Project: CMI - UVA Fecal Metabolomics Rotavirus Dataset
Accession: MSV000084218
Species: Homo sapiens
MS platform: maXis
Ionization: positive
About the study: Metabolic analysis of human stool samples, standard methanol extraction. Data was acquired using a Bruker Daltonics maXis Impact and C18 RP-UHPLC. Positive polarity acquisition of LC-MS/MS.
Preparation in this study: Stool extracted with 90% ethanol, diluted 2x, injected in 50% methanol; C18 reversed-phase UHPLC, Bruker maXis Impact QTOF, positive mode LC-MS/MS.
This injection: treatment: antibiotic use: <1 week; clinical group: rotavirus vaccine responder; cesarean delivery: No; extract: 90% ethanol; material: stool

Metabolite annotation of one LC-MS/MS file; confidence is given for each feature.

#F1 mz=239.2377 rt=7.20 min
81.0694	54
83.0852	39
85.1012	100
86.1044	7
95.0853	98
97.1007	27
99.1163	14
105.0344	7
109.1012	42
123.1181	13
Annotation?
Composition C16H31O+; not identified further. Possibly formed in the source.
Peaks:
109.1012: C8H13+
99.1163: C7H15+
97.1007: C7H13+
95.0853: C7H11+
85.1012: C6H13+
83.0852: C6H11+
81.0694: C6H9+

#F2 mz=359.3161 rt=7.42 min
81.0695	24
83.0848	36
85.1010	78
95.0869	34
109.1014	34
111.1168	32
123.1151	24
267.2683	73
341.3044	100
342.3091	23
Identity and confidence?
C21H42O4, [M+H]+: MG 18:0 or an isomer (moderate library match).
Peaks:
341.3044: C21H41O3+ loss of H2O
267.2683: C18H35O+ loss of C3H8O3
111.1168: C8H15+
109.1014: C8H13+
85.1010: C6H13+
83.0848: C6H11+
81.0695: C6H9+

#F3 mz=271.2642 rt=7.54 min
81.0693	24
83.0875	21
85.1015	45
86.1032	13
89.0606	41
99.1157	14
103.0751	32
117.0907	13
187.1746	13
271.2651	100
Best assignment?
Composition C17H35O2+; not identified further.
Peaks:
271.2651: precursor
117.0907: C6H13O2+
103.0751: C5H11O2+
85.1015: C6H13+
81.0693: C6H9+

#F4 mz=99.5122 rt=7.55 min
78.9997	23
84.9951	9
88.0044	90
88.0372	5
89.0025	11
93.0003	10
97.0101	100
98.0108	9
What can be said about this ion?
Not annotated.

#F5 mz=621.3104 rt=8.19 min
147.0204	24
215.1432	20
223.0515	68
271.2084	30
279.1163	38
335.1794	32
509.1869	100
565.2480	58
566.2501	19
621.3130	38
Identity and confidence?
Ion C33H51O7P2+, likely [M+H]+ of C33H50O7P2; structure open.
Peaks:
621.3130: precursor
565.2480: C29H43O7P2+ loss of C4H8
509.1869: C25H35O7P2+
335.1794: C26H23+
279.1163: C22H15+
223.0515: C11H12O3P+
215.1432: C15H19O+
147.0204: C5H8O3P+
Structure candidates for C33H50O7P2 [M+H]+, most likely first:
CC(C)(C)c1ccc(OP2OCC3(CO2)COP(=O)(Oc2ccc(C(C)(C)C)cc2C(C)(C)C)OC3)c(C(C)(C)C)c1: 0.11
none of these: 0.89

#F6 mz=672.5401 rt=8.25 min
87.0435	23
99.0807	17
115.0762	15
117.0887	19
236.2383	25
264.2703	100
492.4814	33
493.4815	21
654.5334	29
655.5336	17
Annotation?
Level 3: HexCer 18:1;O2/14:0 | C38H73NO8 | [M+H]+. Double-bond positions are not determined.
Peaks:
654.5334: C38H72NO7+ loss of H2O
236.2383: C16H30N+
115.0762: C6H11O2+
99.0807: C6H11O+
87.0435: C4H7O2+

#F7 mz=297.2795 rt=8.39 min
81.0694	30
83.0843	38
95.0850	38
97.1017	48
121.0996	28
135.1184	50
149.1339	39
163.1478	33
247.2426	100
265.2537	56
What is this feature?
Composition C19H37O2+; not identified further.
Peaks:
265.2537: C18H33O+ loss of CH4O
247.2426: C18H31+ loss of CH6O2
163.1478: C12H19+
97.1017: C7H13+
95.0850: C7H11+
81.0694: C6H9+

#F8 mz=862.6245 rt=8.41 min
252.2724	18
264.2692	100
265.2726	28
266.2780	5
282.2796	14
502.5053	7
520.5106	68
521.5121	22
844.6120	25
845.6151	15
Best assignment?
[M+H]+ of Hex2Cer 18:1;O2/16:0, C46H87NO13; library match, given at the level the spectrum supports.
Peaks:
844.6120: C46H86NO12+ loss of H2O
520.5106: C34H66NO2+
282.2796: C18H36NO+
264.2692: C18H34N+
